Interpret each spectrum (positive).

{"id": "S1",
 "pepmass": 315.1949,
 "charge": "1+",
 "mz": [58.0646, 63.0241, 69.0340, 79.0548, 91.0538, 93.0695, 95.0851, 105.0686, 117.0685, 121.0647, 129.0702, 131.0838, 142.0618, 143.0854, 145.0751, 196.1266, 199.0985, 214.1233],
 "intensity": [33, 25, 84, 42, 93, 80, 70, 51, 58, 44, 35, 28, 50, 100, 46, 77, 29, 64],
 "ion": ["", "", "C4H5O+", "C6H7+", "C7H7+", "C7H9+", "C7H11+", "", "", "C8H9O+", "C10H9+", "", "", "C11H11+", "", "", "", ""]}
Result: Ion formula C20H27O3+; adduct and structure open. (p = 0.99). Elutes at 5.5 min.

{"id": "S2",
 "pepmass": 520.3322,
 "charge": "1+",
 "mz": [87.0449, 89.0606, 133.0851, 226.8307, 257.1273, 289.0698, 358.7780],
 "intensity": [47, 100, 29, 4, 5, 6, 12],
 "ion": ["C4H7O2+", "C4H9O2+ from *CCOCCO", "", "", "", "", ""]}
Result: Best structure, with high confidence: undecaethylene glycol, OCCOCCOCCOCCOCCOCCOCCOCCOCCOCCOCCO (C22H46O12, [M+NH4]+). (p = 0.92). Elutes at 3.9 min.
Possible structures for C22H46O12 [M+NH4]+ (probability): undecaethylene glycol, OCCOCCOCCOCCOCCOCCOCCOCCOCCOCCOCCO: 92% | other: 8%

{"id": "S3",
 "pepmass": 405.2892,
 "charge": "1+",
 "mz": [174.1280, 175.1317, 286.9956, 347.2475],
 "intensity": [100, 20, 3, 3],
 "ion": ["C12H16N+", "", "", ""]}
Result: Ion formula C27H37N2O+; adduct and structure open. (p = 0.96). Elutes at 4.6 min.

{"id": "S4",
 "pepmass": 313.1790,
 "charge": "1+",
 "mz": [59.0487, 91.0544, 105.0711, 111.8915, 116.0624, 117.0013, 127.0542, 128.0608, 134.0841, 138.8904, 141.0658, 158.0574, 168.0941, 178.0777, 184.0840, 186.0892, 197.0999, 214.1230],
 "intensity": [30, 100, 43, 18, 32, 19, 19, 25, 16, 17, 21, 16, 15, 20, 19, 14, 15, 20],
 "ion": ["C3H7O+", "C7H7+", "C8H9+", "", "C9H8+•", "", "C10H7+", "", "", "", "", "", "C13H12+•", "C14H10+•", "", "", "", ""]}
Result: Ion formula C20H25O3+; adduct and structure open. (p = 0.98). Elutes at 5.4 min.

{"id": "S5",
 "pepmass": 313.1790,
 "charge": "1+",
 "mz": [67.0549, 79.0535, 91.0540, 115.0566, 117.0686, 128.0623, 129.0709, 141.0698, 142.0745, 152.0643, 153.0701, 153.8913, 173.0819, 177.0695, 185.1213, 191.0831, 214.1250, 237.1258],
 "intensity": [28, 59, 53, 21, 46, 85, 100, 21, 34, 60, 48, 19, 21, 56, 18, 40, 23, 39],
 "ion": ["C5H7+", "C6H7+", "C7H7+", "", "", "C10H8+•", "C10H9+", "C11H9+", "", "", "C12H9+", "", "", "", "", "", "", ""]}
Result: Ion formula C20H25O3+; adduct and structure open. (p = 1.00). Elutes at 5.4 min.
Possible structures for C20H24O3 [M+H]+ (probability): trenbolone acetate, CC(=O)OC1CCC2C3CCC4=CC(=O)CCC4=C3C=CC12C: 24% | other: 76%

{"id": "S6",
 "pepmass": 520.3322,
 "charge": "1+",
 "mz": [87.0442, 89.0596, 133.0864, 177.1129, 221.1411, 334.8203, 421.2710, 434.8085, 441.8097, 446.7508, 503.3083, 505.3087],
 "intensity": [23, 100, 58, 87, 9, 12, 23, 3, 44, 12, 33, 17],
 "ion": ["C4H7O2+", "C4H9O2+", "C6H13O3+", "C8H17O4+", "", "", "", "", "", "", "C22H47O12+ (NH3 lost)", ""]}
Result: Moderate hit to undecaethylene glycol, OCCOCCOCCOCCOCCOCCOCCOCCOCCOCCOCCO; C22H46O12 as [M+NH4]+. The formula is firmer than the structure. Elutes at 2.8 min.

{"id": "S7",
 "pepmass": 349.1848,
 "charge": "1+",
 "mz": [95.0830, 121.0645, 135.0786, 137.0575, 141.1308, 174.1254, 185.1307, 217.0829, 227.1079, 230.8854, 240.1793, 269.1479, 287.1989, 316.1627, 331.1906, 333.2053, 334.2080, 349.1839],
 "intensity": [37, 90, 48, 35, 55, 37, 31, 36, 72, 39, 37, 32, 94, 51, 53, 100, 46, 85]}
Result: No annotation. Elutes at 4.8 min.

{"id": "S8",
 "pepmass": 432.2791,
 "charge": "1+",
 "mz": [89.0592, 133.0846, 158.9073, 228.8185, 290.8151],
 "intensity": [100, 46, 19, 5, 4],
 "ion": ["C4H9O2+", "", "", "", ""]}
Result: Ion formula C18H42NO10+; adduct and structure open. (p = 0.94). Elutes at 3.4 min.

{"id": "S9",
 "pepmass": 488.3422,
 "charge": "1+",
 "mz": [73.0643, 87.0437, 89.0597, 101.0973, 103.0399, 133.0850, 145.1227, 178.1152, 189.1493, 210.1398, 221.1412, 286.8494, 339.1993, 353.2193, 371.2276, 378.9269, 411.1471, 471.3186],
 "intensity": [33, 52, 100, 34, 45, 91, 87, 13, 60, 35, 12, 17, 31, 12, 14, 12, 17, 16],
 "ion": ["C4H9O+", "C4H7O2+", "C4H9O2+", "C6H13O+", "C4H7O3+", "", "C8H17O2+", "", "C10H21O3+", "C16H18+•", "C13H19NO2+•", "", "", "", "C16H35O9+", "", "", "C22H47O10+ (NH3 lost)"]}
Result: Ion formula C22H50NO10+; adduct and structure open. (p = 0.97). Elutes at 3.6 min.
Possible structures for C22H46O10 [M+NH4]+ (probability): CCCCOCCOCCOCCOCCOCCOCCOCCOCCOCCO: 19% | CCC(C)OCCOCCOCCOCCOCCOCCOCCOCCOCCO: 7% | other: 74%

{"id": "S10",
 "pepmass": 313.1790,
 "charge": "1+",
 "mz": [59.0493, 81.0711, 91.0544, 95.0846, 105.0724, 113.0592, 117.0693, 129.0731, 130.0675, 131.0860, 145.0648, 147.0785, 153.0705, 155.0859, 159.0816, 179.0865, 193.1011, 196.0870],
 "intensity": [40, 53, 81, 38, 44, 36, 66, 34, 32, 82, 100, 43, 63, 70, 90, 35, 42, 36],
 "ion": ["C3H7O+", "", "C7H7+", "", "", "C6H9O2+", "C9H9+", "", "", "C10H11+", "C10H9O+", "", "C12H9+", "C12H11+", "C11H11O+", "C14H11+", "C15H13+", ""]}
Result: Ion formula C20H25O3+; adduct and structure open. (p = 0.99). Elutes at 5.3 min.
Possible structures for C20H24O3 [M+H]+ (probability): trenbolone acetate, CC(=O)OC1CCC2C3CCC4=CC(=O)CCC4=C3C=CC12C: 9% | CC(=O)OC1CCC2C3C=CC4=CC(=O)C=CC4C3CCC12C: 7% | other: 84%

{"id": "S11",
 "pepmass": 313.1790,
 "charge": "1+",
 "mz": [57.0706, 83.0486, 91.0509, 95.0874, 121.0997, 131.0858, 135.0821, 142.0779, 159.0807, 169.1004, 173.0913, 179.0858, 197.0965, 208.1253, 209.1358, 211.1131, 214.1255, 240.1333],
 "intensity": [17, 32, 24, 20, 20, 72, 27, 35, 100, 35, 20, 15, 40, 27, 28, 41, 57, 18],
 "ion": ["C4H9+", "C5H7O+", "", "", "", "C10H11+", "", "C11H10+•", "C11H11O+", "", "", "C14H11+", "C14H13O+", "C16H16+•", "", "C15H15O+", "", ""]}
Result: Ion formula C20H25O3+; adduct and structure open. (p = 0.99). Elutes at 5.4 min.
Possible structures for C20H24O3 [M+H]+ (probability): trenbolone acetate, CC(=O)OC1CCC2C3CCC4=CC(=O)CCC4=C3C=CC12C: 24% | other: 76%

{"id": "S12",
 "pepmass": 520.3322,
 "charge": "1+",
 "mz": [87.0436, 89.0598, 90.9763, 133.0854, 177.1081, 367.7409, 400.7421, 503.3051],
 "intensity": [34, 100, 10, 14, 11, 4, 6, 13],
 "ion": ["C4H7O2+", "C4H9O2+ from *CCOCCO", "", "C6H13O3+ from *CCOCCOCCO", "", "", "", "C22H47O12+ (NH3 lost)"]}
Result: Best structure, with high confidence: undecaethylene glycol, OCCOCCOCCOCCOCCOCCOCCOCCOCCOCCOCCO (C22H46O12, [M+NH4]+). (p = 0.93). Elutes at 2.4 min.
Possible structures for C22H46O12 [M+NH4]+ (probability): undecaethylene glycol, OCCOCCOCCOCCOCCOCCOCCOCCOCCOCCOCCO: 93% | other: 7%

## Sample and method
Organism or sample type: Tolypocladium inflatum
Mass spectrometer: 6545 Q-TOF LC/MS
Study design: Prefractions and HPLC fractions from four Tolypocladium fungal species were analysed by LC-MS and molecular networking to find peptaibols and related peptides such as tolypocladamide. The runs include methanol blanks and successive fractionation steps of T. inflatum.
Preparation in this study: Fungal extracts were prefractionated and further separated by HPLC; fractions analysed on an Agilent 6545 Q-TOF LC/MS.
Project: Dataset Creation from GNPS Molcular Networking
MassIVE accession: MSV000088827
